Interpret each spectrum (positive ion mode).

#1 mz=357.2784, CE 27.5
55.0550[1000] <C4H7+>
58.0659[149]
83.0861[373] <C6H11+>
91.0546[182] <C7H7+>
105.0702[245] <C8H9+>
117.0701[133] <C9H9+>
119.0856[170] <C9H11+>
145.1010[224] <C11H13+>
275.2000[146] <C18H27O2+ loss of C6H10>
357.2784[598] <C24H37O2+ (precursor)>
Ion formula C24H37O2+; adduct and structure open. Confidence 1.00.

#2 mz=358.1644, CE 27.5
207.0801[135] <C15H11O+>
220.0880[170] <C16H12O+•>
251.1063[652] <C17H15O2+>
255.1010[175] <C16H15O3+>
279.1011[1000] <C18H15O3+ loss of C2H9NO2>
283.0959[383] <C17H15O4+ loss of C3H9NO>
297.1112[159] <C18H17O4+ loss of C2H7NO>
298.1193[460] <C18H18O4+•>
311.1270[405] <C19H19O4+ loss of CH5NO>
358.1633[208] <C20H24NO5+ (precursor)>
Ion formula C20H24NO5+; adduct and structure open. Confidence 1.00.

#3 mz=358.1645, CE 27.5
237.0905[271] <C16H13O2+>
255.1010[219] <C16H15O3+>
265.0857[514] <C17H13O3+ loss of C3H11NO2>
280.1090[864] <C18H16O3+•>
281.0812[413] <C17H13O4+ loss of C3H11NO>
283.0959[352] <C17H15O4+ loss of C3H9NO>
296.1037[556] <C18H16O4+•>
297.1111[226] <C18H17O4+ loss of C2H7NO>
298.1195[662] <C18H18O4+•>
311.1272[1000] <C19H19O4+ loss of CH5NO>
Ion formula C20H24NO5+; adduct and structure open. Confidence 1.00.

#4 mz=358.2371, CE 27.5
56.0503[31]
58.0659[47] <C3H8N+>
98.0970[28]
105.0700[28]
143.0848[19]
169.1007[21]
171.1164[25]
340.2266[866] <C22H30NO2+ loss of H2O>
341.2297[88]
358.2371[1000] <C22H32NO3+ (precursor)>
Ion C22H32NO3+, likely [M+H]+ of C22H31NO3; structure open. Confidence 0.93.
Candidates for C22H31NO3 [M+H]+, with the chance of each: 0.18 Songorine, C=C1C2CC3(C1O)C1CC4C5(C)CCC(O)C4(C1N(CC)C5)C3CC2=O | 0.82 other

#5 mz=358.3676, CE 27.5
57.0707[82] <C4H9+>
70.0658[153]
71.0862[35] <C5H11+>
85.1017[17] <C6H13+>
88.0762[179]
102.0917[49]
106.0865[96]
340.2268[18]
340.3569[65] <C22H46NO+ loss of H2O>
358.3673[1000] <C22H48NO2+ (precursor)>
Ion formula C22H48NO2+; adduct and structure open. Confidence 1.00.

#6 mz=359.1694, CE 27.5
85.0289[80] <C4H5O2+>
93.0703[54] <C7H9+>
105.0701[71] <C8H9+>
107.0858[307] <C8H11+>
133.1011[180] <C10H13+>
151.1114[74] <C10H15O+>
167.1064[119] <C10H15O2+>
179.1063[141] <C11H15O2+>
197.1170[1000] <C11H17O3+>
315.0854[78]
Ion C17H27O8+, likely [M+H]+ of C17H26O8; structure open. Confidence 0.97.

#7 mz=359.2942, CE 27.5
55.0551[1000] <C4H7+>
67.0550[109] <C5H7+>
79.0549[166] <C6H7+>
81.0705[120] <C6H9+>
83.0862[488] <C6H11+>
93.0703[228] <C7H9+>
95.0860[95] <C7H11+>
107.0857[143] <C8H11+>
135.1168[125] <C10H15+>
277.2160[129] <C18H29O2+ loss of C6H10>
Ion formula C24H39O2+; adduct and structure open. Confidence 0.99.

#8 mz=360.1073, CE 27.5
199.0624[45]
227.0575[69]
240.0649[36]
256.0602[48] <C14H10NO4+>
257.0683[43]
272.0550[87] <C14H10NO5+ loss of C4H8O2>
285.0629[53]
313.0576[113] <C16H11NO6+•>
328.0810[1000] <C17H14NO6+ loss of CH4O>
329.0845[70]
Best ion formula, uncertain: C18H18NO7+. Confidence 0.63.
Candidates for C18H17NO7 [M+H]+, with the chance of each: 0.20 COC(=O)c1cc(Oc2ccc(C(=O)OC)cc2N)cc(C(=O)OC)c1 | 0.12 COC(=O)C1=C(N)Oc2c(oc(CO)cc2=O)C1c1cccc(OC)c1 | 0.68 other

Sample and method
Study organism: Aconitum carmichaelii
Acquired on: Q Exactive
Project: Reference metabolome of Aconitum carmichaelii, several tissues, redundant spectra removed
